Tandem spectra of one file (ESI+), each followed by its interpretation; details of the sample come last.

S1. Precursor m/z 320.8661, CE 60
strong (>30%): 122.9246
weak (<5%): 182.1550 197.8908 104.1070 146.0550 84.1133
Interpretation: Not annotated. RT = 27 s

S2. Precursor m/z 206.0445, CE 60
strong (>30%): 188.0344 [C10H6NO3+ (H2O lost)]
medium (5-30%): 160.0395 [C9H6NO2+ (CH2O2 lost)] 206.0452 [C10H8NO4+ (precursor)] 117.0210 145.0161 144.0080 104.0494 [C7H6N+] 95.0492 118.0286 [C7H4NO+ (C3H4O3 lost)] 105.0448
Interpretation: Ion C10H8NO4+, likely [M+H]+ of C10H7NO4; structure open. RT = 4 s

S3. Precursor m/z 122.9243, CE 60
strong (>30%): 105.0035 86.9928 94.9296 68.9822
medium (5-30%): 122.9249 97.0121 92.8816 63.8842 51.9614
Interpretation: Unassigned. RT = 26 s

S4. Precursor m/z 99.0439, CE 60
strong (>30%): 69.0335 [C4H5O+ (CH2O lost)] 99.0441 [C5H7O2+ (precursor)] 71.0492 [C4H7O+ (CO lost)]
medium (5-30%): 53.0388 [C4H5+ (CH2O2 lost)] 81.0336 [C5H5O+ (H2O lost)]
weak (<5%): 57.0337 [C3H5O+ (C2H2O lost)] 80.9737 55.0181 53.0024 71.0127
Interpretation: Ion formula C5H7O2+; adduct and structure open. RT = 31 s

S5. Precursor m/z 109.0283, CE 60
strong (>30%): 81.0336 [C5H5O+ (CO lost)] 109.0285 [C6H5O2+ (precursor)] 53.0389 [C4H5+ (C2O2 lost)]
medium (5-30%): 55.0181 [C3H3O+ (C3H2O lost)]
Interpretation: Ion formula C6H5O2+; adduct and structure open. RT = 32 s

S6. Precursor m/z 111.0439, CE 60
strong (>30%): 83.0492 [C5H7O+ (CO lost)] 111.0442 [C6H7O2+ (precursor)] 55.0545 [C4H7+ (C2O2 lost)] 69.0335 [C4H5O+ (C2H2O lost)]
medium (5-30%): 55.0181 [C3H3O+ (C3H4O lost)] 65.0386 [C5H5+ (CH2O2 lost)] 95.0128 [C5H3O2+ (CH4 lost)] 96.0206 [C5H4O2+•] 68.0257 53.0388 [C4H5+ (C2H2O2 lost)]
Interpretation: Ion formula C6H7O2+; adduct and structure open. RT = 31 s

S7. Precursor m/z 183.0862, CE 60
strong (>30%): 69.0336 [C4H5O+] 83.0492 [C5H7O+]
medium (5-30%): 85.0284 [C4H5O2+ (C2H10O4 lost)] 111.0441 [C6H7O2+ (H8O4 lost)] 61.0285 [C2H5O2+] 57.0337 [C3H5O+] 129.0547 [C6H9O3+ (3 H2O lost)] 99.0441 [C5H7O2+ (CH8O4 lost)] 87.0441 [C4H7O2+ (C2H8O4 lost)] 81.0336 [C5H5O+]
Interpretation: [M+H]+ of C6H14O6. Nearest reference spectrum Mannitol, OCC(O)C(O)C(O)C(O)CO; the fit is partial, so an isomer is as likely. RT = 29 s

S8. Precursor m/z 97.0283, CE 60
strong (>30%): 97.0285 [C5H5O2+ (precursor)] 69.0335 [C4H5O+ (CO lost)]
medium (5-30%): 71.0128 [C3H3O2+ (C2H2 lost)]
weak (<5%): 53.0024 68.9972
Interpretation: Ion formula C5H5O2+; adduct and structure open. RT = 30 s

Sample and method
Sample origin: Cormus domestica
Acquired on: Thermo Q Exactive Orbitrap
Extract: ethanol:water 4:1
Time: T1 (harvest ripening stage 1)
Material: fruit
Method: positive mode, data-dependent top5 MS2
Run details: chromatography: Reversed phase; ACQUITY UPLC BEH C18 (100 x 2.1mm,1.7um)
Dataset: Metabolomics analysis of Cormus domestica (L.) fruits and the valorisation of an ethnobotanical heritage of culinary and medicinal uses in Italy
